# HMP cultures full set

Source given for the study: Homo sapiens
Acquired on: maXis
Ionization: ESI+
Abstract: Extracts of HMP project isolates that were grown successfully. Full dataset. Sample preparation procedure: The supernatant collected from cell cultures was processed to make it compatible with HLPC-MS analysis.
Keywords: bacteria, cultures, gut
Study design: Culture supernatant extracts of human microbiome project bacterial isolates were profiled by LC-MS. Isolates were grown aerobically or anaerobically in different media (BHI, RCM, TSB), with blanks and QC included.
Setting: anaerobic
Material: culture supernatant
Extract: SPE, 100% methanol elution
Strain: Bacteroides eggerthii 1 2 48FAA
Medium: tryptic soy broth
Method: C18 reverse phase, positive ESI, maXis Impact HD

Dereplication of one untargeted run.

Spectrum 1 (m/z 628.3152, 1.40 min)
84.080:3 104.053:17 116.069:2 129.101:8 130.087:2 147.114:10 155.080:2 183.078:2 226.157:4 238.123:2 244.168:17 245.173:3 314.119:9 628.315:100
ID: Ion C27H46N7O8S+, likely [M+H]+ of C27H45N7O8S; structure open. Likely class: Polypeptides.
Possible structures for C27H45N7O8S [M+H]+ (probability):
CSCCC(NC(=O)C(C)NC(=O)C1CCC(=O)N1)C(=O)NC(C)C(=O)N1CCCC1C(=O)NC(CCCCN)C(=O)O (in silico) (20%)
other (80%)
Fragment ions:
84.080 C5H10N+
104.053 C4H10NS+
129.101 C6H13N2O+
130.087 C6H12NO2+
147.114 C6H15N2O2+
155.080 C7H11N2O2+
226.157 C16H20N+
628.315 C27H46N7O8S+ precursor

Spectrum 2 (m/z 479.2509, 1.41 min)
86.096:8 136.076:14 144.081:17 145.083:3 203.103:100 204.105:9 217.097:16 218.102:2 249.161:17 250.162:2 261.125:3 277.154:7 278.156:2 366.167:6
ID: Ion C23H35N4O7+, likely [M+H]+ of C23H34N4O7; structure open. Likely class: Polypeptides.
Possible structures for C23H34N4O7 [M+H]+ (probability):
CCC(C)C(N)C(=O)NC(Cc1ccc(O)cc1)C(=O)N1CCCC1C(=O)NC(CO)C(=O)O (in silico) (9%)
CC(C)CC(N)C(=O)NC(Cc1ccc(O)cc1)C(=O)N1CCCC1C(=O)NC(CO)C(=O)O (in silico) (3%)
other (88%)
Fragment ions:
86.096 C5H12N+
136.076 C8H10NO+
144.081 C10H10N+
203.103 C8H15N2O4+
217.097 C12H13N2O2+
249.161 C19H21+
277.154 C15H21N2O3+

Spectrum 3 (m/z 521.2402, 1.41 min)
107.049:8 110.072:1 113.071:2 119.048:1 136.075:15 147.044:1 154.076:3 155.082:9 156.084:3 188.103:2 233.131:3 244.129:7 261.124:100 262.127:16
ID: Ion formula C28H33N4O6+; adduct and structure open. Likely class: Carboxylic acids and derivatives.
Fragment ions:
107.049 C7H7O+
136.075 C8H10NO+
155.082 C7H11N2O2+
244.129 C10H18N3O4+
261.124 C14H17N2O3+

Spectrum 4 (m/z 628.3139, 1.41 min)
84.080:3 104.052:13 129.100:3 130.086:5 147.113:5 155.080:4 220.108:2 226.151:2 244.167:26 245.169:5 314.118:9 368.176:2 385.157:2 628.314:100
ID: Ion C27H46N7O8S+, likely [M+H]+ of C27H45N7O8S; structure open. Likely class: Polypeptides.
Possible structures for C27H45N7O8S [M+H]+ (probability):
CSCCC(NC(=O)C(C)NC(=O)C1CCC(=O)N1)C(=O)NC(C)C(=O)N1CCCC1C(=O)NC(CCCCN)C(=O)O (in silico) (20%)
other (80%)
Fragment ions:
84.080 C5H10N+
104.052 C4H10NS+
130.086 C6H12NO2+
147.113 C6H15N2O2+
155.080 C7H11N2O2+
220.108 C11H14N3O2+
226.151 C6H20N5O4+
385.157 C17H25N2O8+
628.314 C27H46N7O8S+ precursor

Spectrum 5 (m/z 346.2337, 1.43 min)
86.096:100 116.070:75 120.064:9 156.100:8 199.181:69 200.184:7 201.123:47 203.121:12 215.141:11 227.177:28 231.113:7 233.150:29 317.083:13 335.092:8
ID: Ion C16H32N3O5+, likely [M+H]+ of C16H31N3O5; structure open.
Fragment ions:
86.096 C5H12N+
116.070 C5H10NO2+
120.064 C4H10NO3+
156.100 C8H14NO2+
199.181 C11H23N2O+
201.123 C9H17N2O3+
233.150 C10H21N2O4+

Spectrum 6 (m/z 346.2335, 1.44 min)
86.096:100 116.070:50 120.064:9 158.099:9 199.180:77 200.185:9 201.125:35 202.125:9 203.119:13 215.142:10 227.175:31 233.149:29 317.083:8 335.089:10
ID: Ion C16H32N3O5+, likely [M+H]+ of C16H31N3O5; structure open.
Fragment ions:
86.096 C5H12N+
116.070 C5H10NO2+
120.064 C4H10NO3+
199.180 C11H23N2O+
215.142 C15H19O+
227.175 C12H23N2O2+
233.149 C10H21N2O4+

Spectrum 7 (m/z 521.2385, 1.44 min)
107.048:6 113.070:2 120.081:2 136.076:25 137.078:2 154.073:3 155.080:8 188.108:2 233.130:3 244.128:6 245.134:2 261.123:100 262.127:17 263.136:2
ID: Ion formula C28H33N4O6+; adduct and structure open. Likely class: Carboxylic acids and derivatives.
Fragment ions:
136.076 C8H10NO+
155.080 C7H11N2O2+
244.128 C10H18N3O4+
261.123 C14H17N2O3+

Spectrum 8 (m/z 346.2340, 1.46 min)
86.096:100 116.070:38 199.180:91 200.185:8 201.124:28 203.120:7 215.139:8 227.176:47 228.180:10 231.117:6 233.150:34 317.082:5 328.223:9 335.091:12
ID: Ion C16H32N3O5+, likely [M+H]+ of C16H31N3O5; structure open. Likely class: Polypeptides.
Fragment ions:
86.096 C5H12N+
116.070 C5H10NO2+
199.180 C11H23N2O+
201.124 C9H17N2O3+
215.139 C10H19N2O3+
227.176 C12H23N2O2+
233.150 C10H21N2O4+
328.223 C16H30N3O4+ loss of H2O

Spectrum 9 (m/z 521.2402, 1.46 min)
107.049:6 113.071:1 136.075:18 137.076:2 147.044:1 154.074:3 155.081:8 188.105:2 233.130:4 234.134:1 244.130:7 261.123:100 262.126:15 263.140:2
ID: Ion formula C28H33N4O6+; adduct and structure open. Likely class: Carboxylic acids and derivatives.
Fragment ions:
107.049 C7H7O+
136.075 C8H10NO+
155.081 C7H11N2O2+
261.123 C14H17N2O3+

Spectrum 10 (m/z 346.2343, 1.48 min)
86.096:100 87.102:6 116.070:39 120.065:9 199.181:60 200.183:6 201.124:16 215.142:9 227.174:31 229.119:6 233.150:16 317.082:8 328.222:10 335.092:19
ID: Ion C16H32N3O5+, likely [M+H]+ of C16H31N3O5; structure open. Likely class: Polypeptides.
Fragment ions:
86.096 C5H12N+
116.070 C5H10NO2+
199.181 C11H23N2O+
201.124 C9H17N2O3+
215.142 C15H19O+
227.174 C12H23N2O2+
229.119 C10H17N2O4+
233.150 C10H21N2O4+
328.222 C16H30N3O4+ loss of H2O

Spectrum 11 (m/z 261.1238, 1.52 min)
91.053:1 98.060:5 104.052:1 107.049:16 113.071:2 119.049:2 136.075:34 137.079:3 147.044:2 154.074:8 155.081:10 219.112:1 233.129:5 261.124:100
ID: C14H16N2O3, [M+H]+: cyclo(tyrosyl-prolyl) or an isomer (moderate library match). C1(O)=NC(Cc2ccc(O)cc2)C(=O)N2CCCC12.
Fragment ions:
91.053 C7H7+
98.060 C5H8NO+
107.049 C7H7O+
113.071 C5H9N2O+
119.049 C8H7O+
136.075 C8H10NO+
147.044 C9H7O2+
154.074 C7H10N2O2+•
155.081 C7H11N2O2+
233.129 C13H17N2O2+ loss of CO
261.124 C14H17N2O3+ precursor

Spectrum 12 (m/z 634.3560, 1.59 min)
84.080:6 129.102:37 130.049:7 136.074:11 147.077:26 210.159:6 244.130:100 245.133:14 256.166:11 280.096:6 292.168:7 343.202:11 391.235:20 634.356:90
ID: Ion C30H48N7O8+, likely [M+H]+ of C30H47N7O8; structure open. Likely class: Carboxylic acids and derivatives.
Possible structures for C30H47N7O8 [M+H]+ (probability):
CC(C)C(NC(=O)C(CCCCN)NC(=O)C(N)Cc1ccc(O)cc1)C(=O)N1CCCC1C(=O)NC(CCC(N)=O)C(=O)O (in silico) (21%)
CC(C)C(NC(=O)C(Cc1ccc(O)cc1)NC(=O)C(N)CCCCN)C(=O)N1CCCC1C(=O)NC(CCC(N)=O)C(=O)O (in silico) (4%)
other (75%)
Fragment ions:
84.080 C5H10N+
129.102 C6H13N2O+
130.049 C5H8NO3+
136.074 C6H8N4+•
147.077 C5H11N2O3+
210.159 C11H20N3O+
256.166 C12H22N3O3+
280.096 C17H14NO3+
292.168 C20H22NO+
343.202 C20H27N2O3+
634.356 C30H48N7O8+ precursor

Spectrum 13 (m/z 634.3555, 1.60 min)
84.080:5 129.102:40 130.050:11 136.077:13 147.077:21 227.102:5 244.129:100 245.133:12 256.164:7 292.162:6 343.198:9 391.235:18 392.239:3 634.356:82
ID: Ion C30H48N7O8+, likely [M+H]+ of C30H47N7O8; structure open. Likely class: Carboxylic acids and derivatives.
Possible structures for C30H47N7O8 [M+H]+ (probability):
CC(C)C(NC(=O)C(CCCCN)NC(=O)C(N)Cc1ccc(O)cc1)C(=O)N1CCCC1C(=O)NC(CCC(N)=O)C(=O)O (in silico) (21%)
CC(C)C(NC(=O)C(Cc1ccc(O)cc1)NC(=O)C(N)CCCCN)C(=O)N1CCCC1C(=O)NC(CCC(N)=O)C(=O)O (in silico) (4%)
other (75%)
Fragment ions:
84.080 C5H10N+
129.102 C6H13N2O+
130.050 C5H8NO3+
147.077 C5H11N2O3+
256.164 C12H22N3O3+
292.162 C10H22N5O5+
343.198 C15H27N4O5+
634.356 C30H48N7O8+ precursor

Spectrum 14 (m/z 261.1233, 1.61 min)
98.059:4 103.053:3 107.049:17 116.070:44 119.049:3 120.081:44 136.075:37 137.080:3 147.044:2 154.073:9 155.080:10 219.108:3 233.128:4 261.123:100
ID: Ion formula C14H17N2O3+; adduct and structure open. Likely class: Carboxylic acids and derivatives.
Fragment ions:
98.059 C5H8NO+
103.053 C8H7+
107.049 C7H7O+
116.070 C5H10NO2+
119.049 C8H7O+
136.075 C8H10NO+
147.044 C9H7O2+
154.073 C7H10N2O2+•
155.080 C7H11N2O2+
233.128 C13H17N2O2+ loss of CO
261.123 C14H17N2O3+ precursor

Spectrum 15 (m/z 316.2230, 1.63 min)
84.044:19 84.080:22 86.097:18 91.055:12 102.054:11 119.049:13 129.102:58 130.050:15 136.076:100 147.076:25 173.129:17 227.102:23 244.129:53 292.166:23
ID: Ion C15H30N3O4+, likely [M+H]+ of C15H29N3O4; structure open.
Fragment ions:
84.044 C4H6NO+
84.080 C5H10N+
86.097 C5H12N+
91.055 C7H7+
102.054 C4H8NO2+
119.049 C8H7O+
129.102 C6H13N2O+
130.050 C5H8NO3+
136.076 C8H10NO+
147.076 C5H11N2O3+
244.129 C10H18N3O4+ loss of C5H12

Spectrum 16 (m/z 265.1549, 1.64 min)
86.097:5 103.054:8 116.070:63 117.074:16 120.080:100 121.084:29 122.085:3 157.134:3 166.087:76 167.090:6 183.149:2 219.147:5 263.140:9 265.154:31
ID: Ion C14H21N2O3+, likely [M+H]+ of C14H20N2O3; structure open. Likely class: Carboxylic acids and derivatives.
Possible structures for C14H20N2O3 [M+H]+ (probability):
Valylphenylalanine, CC(C)C(N)C(=O)NC(Cc1ccccc1)C(=O)O (30%)
other (70%)
Fragment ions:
86.097 C5H12N+
103.054 C8H7+
116.070 C5H10NO2+
166.087 C9H12NO2+ loss of C5H9NO
219.147 C13H19N2O+ loss of CH2O2
265.154 C14H21N2O3+ precursor

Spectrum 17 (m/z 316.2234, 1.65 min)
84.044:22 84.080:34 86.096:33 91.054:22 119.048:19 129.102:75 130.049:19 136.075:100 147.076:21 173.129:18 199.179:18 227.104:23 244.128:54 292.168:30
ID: Ion C15H30N3O4+, likely [M+H]+ of C15H29N3O4; structure open.
Fragment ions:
84.044 C4H6NO+
84.080 C5H10N+
86.096 C5H12N+
91.054 C7H7+
119.048 C8H7O+
129.102 C6H13N2O+
130.049 C5H8NO3+
136.075 C8H10NO+
147.076 C5H11N2O3+
173.129 C8H17N2O2+
199.179 C11H23N2O+
244.128 C10H18N3O4+ loss of C5H12

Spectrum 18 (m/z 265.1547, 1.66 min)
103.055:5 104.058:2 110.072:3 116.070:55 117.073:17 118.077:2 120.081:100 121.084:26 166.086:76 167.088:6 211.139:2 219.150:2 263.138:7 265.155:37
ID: Ion C14H21N2O3+, likely [M+H]+ of C14H20N2O3; structure open.
Possible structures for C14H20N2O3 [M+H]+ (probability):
Valylphenylalanine, CC(C)C(N)C(=O)NC(Cc1ccccc1)C(=O)O (30%)
other (70%)
Fragment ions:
103.055 C8H7+
116.070 C5H10NO2+
166.086 C9H12NO2+ loss of C5H9NO
265.155 C14H21N2O3+ precursor

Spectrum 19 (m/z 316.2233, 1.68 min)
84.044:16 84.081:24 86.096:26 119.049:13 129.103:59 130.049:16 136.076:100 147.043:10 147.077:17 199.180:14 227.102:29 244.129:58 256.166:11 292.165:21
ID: Ion C15H30N3O4+, likely [M+H]+ of C15H29N3O4; structure open.
Fragment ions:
84.044 C4H6NO+
84.081 C5H10N+
86.096 C5H12N+
119.049 C8H7O+
129.103 C6H13N2O+
130.049 C5H8NO3+
136.076 C8H10NO+
147.043 C9H7O2+
147.077 C5H11N2O3+
199.180 C11H23N2O+
244.129 C10H18N3O4+ loss of C5H12
256.166 C12H22N3O3+ loss of C3H8O

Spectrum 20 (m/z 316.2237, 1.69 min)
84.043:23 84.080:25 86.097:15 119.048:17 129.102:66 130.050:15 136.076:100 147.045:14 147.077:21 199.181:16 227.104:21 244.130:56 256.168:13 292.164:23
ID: Ion C15H30N3O4+, likely [M+H]+ of C15H29N3O4; structure open.
Fragment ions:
84.043 C4H6NO+
84.080 C5H10N+
86.097 C5H12N+
119.048 C8H7O+
129.102 C6H13N2O+
130.050 C5H8NO3+
136.076 C8H10NO+
147.077 C5H11N2O3+
199.181 C11H23N2O+
244.130 C10H18N3O4+ loss of C5H12

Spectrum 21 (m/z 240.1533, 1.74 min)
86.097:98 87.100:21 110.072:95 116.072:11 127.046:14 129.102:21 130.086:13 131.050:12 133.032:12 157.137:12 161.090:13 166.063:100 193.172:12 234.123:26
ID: Unknown.

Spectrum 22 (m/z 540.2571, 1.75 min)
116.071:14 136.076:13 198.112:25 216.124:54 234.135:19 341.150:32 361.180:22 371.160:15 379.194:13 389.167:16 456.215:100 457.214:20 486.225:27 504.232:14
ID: Ion C25H38N3O10+, likely [M+H]+ of C25H37N3O10; structure open. Likely class: Carboxylic acids and derivatives.
Possible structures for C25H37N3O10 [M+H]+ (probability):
CC(C)C(NCC(=O)C(O)C(O)C(O)CO)C(=O)NC(Cc1ccc(O)cc1)C(=O)N1CCCC1C(=O)O (in silico) (14%)
CC(C)C(NC(=O)C(Cc1ccc(O)cc1)NCC(=O)C(O)C(O)C(O)CO)C(=O)N1CCCC1C(=O)O (in silico) (3%)
other (83%)
Fragment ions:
116.071 C5H10NO2+
136.076 C8H10NO+
198.112 C10H16NO3+
216.124 C10H18NO4+
234.135 C13H18N2O2+•
379.194 C17H31O9+
456.215 C24H30N3O6+ loss of CH8O4
457.214 C21H33N2O9+ loss of C4H5NO
486.225 C25H32N3O7+ loss of 3 H2O
504.232 C25H34N3O8+ loss of 2 H2O

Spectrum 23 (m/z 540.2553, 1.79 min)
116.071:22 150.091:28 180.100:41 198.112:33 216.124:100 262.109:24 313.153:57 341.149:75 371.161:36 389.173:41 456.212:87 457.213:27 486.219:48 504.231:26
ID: Ion C25H38N3O10+, likely [M+H]+ of C25H37N3O10; structure open.
Possible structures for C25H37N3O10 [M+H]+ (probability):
CC(C)C(NCC(=O)C(O)C(O)C(O)CO)C(=O)NC(Cc1ccc(O)cc1)C(=O)N1CCCC1C(=O)O (in silico) (14%)
CC(C)C(NC(=O)C(Cc1ccc(O)cc1)NCC(=O)C(O)C(O)C(O)CO)C(=O)N1CCCC1C(=O)O (in silico) (3%)
other (83%)
Fragment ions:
116.071 C5H10NO2+
150.091 C9H12NO+
198.112 C10H16NO3+
216.124 C13H16N2O+•
262.109 C17H14N2O+•
313.153 C18H21N2O3+
389.173 C23H23N3O3+•
456.212 C24H30N3O6+ loss of CH8O4
504.231 C25H34N3O8+ loss of 2 H2O

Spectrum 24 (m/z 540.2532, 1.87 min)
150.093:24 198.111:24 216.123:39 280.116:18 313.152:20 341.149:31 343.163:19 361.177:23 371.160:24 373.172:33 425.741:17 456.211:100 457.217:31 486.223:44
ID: Ion C25H38N3O10+, likely [M+H]+ of C25H37N3O10; structure open. Likely class: Carboxylic acids and derivatives.
Possible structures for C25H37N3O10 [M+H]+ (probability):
CC(C)C(NCC(=O)C(O)C(O)C(O)CO)C(=O)NC(Cc1ccc(O)cc1)C(=O)N1CCCC1C(=O)O (in silico) (14%)
CC(C)C(NC(=O)C(Cc1ccc(O)cc1)NCC(=O)C(O)C(O)C(O)CO)C(=O)N1CCCC1C(=O)O (in silico) (3%)
other (83%)
Fragment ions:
198.111 C10H16NO3+
216.123 C10H18NO4+
280.116 C14H18NO5+
341.149 C16H23NO7+•
343.163 C19H23N2O4+
373.172 C17H27NO8+•
456.211 C24H30N3O6+ loss of CH8O4
457.217 C21H33N2O9+ loss of C4H5NO
486.223 C25H32N3O7+ loss of 3 H2O

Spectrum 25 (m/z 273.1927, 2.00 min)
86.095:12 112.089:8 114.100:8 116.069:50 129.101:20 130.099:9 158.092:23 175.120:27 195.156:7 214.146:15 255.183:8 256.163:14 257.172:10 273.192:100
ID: Ion C12H25N4O3+, likely [M+H]+ of C12H24N4O3; structure open. Likely class: Carboxylic acids and derivatives.
Possible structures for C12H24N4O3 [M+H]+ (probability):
CCCCCC(=O)OC(=O)C(N)CCCN=C(N)N (16%)
Arg-C6:0, CCCCCC(=O)NC(CCCNC(=N)N)C(=O)O (in silico) (11%)
other (73%)
Fragment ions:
116.069 C5H10NO2+
129.101 C6H13N2O+
158.092 C6H12N3O2+
255.183 C12H23N4O2+ loss of H2O
256.163 C12H22N3O3+ loss of NH3
273.192 C12H25N4O3+ precursor

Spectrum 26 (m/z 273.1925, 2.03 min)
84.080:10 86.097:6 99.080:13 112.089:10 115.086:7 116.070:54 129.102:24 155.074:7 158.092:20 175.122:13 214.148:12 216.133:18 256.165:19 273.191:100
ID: Ion C12H25N4O3+, likely [M+H]+ of C12H24N4O3; structure open. Likely class: Carboxylic acids and derivatives.
Possible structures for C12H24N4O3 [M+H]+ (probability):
Arg-C6:0, CCCCCC(=O)NC(CCCNC(=N)N)C(=O)O (in silico) (19%)
CCCCCC(=O)NC(=N)NCCCC(N)C(=O)O (in silico) (3%)
other (78%)
Fragment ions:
84.080 C5H10N+
86.097 C5H12N+
99.080 C6H11O+
115.086 C5H11N2O+
116.070 C5H10NO2+
129.102 C6H13N2O+
158.092 C6H12N3O2+
175.122 C11H15N2+ loss of CH10N2O3
216.133 C9H18N3O3+ loss of C3H7N
256.165 C12H22N3O3+ loss of NH3
273.191 C12H25N4O3+ precursor

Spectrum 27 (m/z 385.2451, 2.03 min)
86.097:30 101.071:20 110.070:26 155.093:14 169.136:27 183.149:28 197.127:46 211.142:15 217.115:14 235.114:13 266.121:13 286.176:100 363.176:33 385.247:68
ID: Ion C18H33N4O5+, likely [M+H]+ of C18H32N4O5; structure open.
Possible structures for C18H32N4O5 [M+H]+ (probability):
CC(C)CC(NC(=O)C1CCCN1C(=O)C(N)C(C)C)C(=O)NCC(=O)O (in silico) (15%)
CCC(C)C(NC(=O)C1CCCN1C(=O)C(N)C(C)C)C(=O)NCC(=O)O (in silico) (4%)
other (81%)
Fragment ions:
86.097 C5H12N+
101.071 C4H9N2O+
110.070 C5H8N3+
155.093 C6H11N4O+
183.149 C10H19N2O+
197.127 C10H17N2O2+
286.176 C13H24N3O4+ loss of C5H9NO
385.247 C18H33N4O5+ precursor

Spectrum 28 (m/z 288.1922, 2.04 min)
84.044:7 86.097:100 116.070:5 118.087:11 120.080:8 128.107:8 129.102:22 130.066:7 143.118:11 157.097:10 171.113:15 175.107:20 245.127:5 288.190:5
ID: Ion C13H26N3O4+, likely [M+H]+ of C13H25N3O4; structure open. Likely class: Polypeptides.
Possible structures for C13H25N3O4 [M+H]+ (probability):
Leu-Gly-Val, CC(C)CC(N)C(=O)NCC(=O)NC(C(=O)O)C(C)C (28%)
Ile-Gly-Val, CCC(C)C(N)C(=O)NCC(=O)NC(C(=O)O)C(C)C (17%)
other (55%)
Fragment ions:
84.044 C4H6NO+
86.097 C5H12N+
116.070 C5H10NO2+
118.087 C5H12NO2+
128.107 C7H14NO+
129.102 C6H13N2O+
130.066 C9H8N+
143.118 C7H15N2O+
157.097 C7H13N2O2+
171.113 C8H15N2O2+
175.107 C7H15N2O3+
288.190 C13H26N3O4+ precursor

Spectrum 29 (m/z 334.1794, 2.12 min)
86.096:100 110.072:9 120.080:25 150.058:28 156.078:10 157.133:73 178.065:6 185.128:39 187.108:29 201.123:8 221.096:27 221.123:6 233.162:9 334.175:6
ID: Ion C14H28N3O4S+, likely [M+H]+ of C14H27N3O4S; structure open.
Possible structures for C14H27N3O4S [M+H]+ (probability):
Ile-Ala-Met, CCC(C)C(N)C(=O)NC(C)C(=O)NC(CCSC)C(=O)O (7%)
Leu-Ala-Met, CSCCC(NC(=O)C(C)NC(=O)C(N)CC(C)C)C(=O)O (7%)
other (86%)
Fragment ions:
86.096 C5H12N+
150.058 C5H12NO2S+
157.133 C8H17N2O+
185.128 C9H17N2O2+
187.108 C8H15N2O3+
201.123 C9H17N2O3+
221.096 C8H17N2O3S+
334.175 C14H28N3O4S+ precursor

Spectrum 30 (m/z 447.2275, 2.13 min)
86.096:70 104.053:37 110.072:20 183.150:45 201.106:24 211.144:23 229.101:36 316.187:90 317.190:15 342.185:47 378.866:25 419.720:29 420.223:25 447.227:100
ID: Ion C19H35N4O6S+, likely [M+H]+ of C19H34N4O6S; structure open.
Possible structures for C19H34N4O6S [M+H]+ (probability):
CSCCC(N)C(=O)N1CCCC1C(=O)NC(CC(C)C)C(=O)NC(CO)C(=O)O (in silico) (8%)
CCC(C)C(NC(=O)C1CCCN1C(=O)C(N)CCSC)C(=O)NC(CO)C(=O)O (in silico) (7%)
other (85%)
Fragment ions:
86.096 C5H12N+
104.053 C4H10NS+
110.072 C5H8N3+
201.106 C9H17N2OS+
211.144 C11H19N2O2+
316.187 C14H26N3O5+
342.185 C16H28N3O3S+
447.227 C19H35N4O6S+ precursor
